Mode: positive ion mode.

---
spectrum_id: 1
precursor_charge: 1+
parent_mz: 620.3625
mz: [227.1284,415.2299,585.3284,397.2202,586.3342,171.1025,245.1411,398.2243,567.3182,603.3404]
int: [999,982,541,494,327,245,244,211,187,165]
Composition C30H54NO12+; not identified further. RT = 5.4 min.
Peaks: m/z 171.1025 C9H15O3+; m/z 227.1284 C12H19O4+; m/z 245.1411 C15H19NO2+•; m/z 397.2202 C21H33O7+; m/z 415.2299 C21H35O8+; m/z 567.3182 C30H47O10+ loss of 2 H2O + NH3; m/z 585.3284 C30H49O11+ loss of H2O + NH3; m/z 586.3342 C30H50O11+•; m/z 603.3404 C30H51O12+ loss of NH3

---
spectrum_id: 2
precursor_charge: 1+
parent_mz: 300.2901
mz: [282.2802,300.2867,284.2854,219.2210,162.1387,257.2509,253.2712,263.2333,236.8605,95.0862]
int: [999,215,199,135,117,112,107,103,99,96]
Composition C18H38NO2+; not identified further. RT = 5.7 min.
Peaks: m/z 95.0862 C7H11+; m/z 282.2802 C18H36NO+ loss of H2O; m/z 300.2867 precursor

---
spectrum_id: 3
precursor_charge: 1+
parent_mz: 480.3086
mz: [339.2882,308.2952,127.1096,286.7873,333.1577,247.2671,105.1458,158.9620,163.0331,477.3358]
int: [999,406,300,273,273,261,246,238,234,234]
Fragments are those of a lysophosphatidylethanolamine. Mass fits LPE 18:1, C23H46NO7P, as [M+H]+. RT = 6.1 min.
Peaks: m/z 308.2952 C20H38NO+; m/z 339.2882 C21H39O3+

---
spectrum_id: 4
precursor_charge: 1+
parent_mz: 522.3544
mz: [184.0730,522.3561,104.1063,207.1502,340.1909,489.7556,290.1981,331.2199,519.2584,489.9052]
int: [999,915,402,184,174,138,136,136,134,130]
Level 3: LPC 18:1 | C26H52NO7P | [M+H]+. The chain is known only by its carbons and double bonds. RT = 6.2 min.
Peaks: m/z 104.1063 C5H14NO+; m/z 184.0730 C5H15NO4P+; m/z 522.3561 precursor

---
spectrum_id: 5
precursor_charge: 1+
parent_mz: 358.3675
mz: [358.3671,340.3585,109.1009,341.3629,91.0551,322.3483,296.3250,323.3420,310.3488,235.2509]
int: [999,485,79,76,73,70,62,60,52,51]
Composition C22H48NO2+; not identified further. RT = 7.1 min.
Peaks: m/z 109.1009 C8H13+; m/z 310.3488 C21H44N+ loss of CH4O2; m/z 322.3483 C22H44N+ loss of 2 H2O; m/z 340.3585 C22H46NO+ loss of H2O; m/z 358.3671 precursor

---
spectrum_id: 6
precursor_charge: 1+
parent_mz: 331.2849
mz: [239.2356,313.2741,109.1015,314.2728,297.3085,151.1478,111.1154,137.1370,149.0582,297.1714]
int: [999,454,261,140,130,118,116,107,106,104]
Composition C19H39O4+; not identified further. RT = 7.5 min.
Peaks: m/z 109.1015 C8H13+; m/z 151.1478 C11H19+; m/z 239.2356 C16H31O+ loss of C3H8O3; m/z 313.2741 C19H37O3+ loss of H2O

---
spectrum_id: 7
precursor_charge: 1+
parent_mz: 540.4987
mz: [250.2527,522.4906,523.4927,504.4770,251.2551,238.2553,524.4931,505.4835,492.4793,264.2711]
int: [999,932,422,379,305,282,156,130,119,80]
Composition C33H66NO4+; not identified further. RT = 9.7 min.
Peaks: m/z 250.2527 C17H32N+; m/z 492.4793 C32H62NO2+ loss of CH4O2; m/z 504.4770 C33H62NO2+ loss of 2 H2O; m/z 522.4906 C33H64NO3+ loss of H2O

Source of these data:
Source given for the study: Homo sapiens
Acquired on: maXis
Preparation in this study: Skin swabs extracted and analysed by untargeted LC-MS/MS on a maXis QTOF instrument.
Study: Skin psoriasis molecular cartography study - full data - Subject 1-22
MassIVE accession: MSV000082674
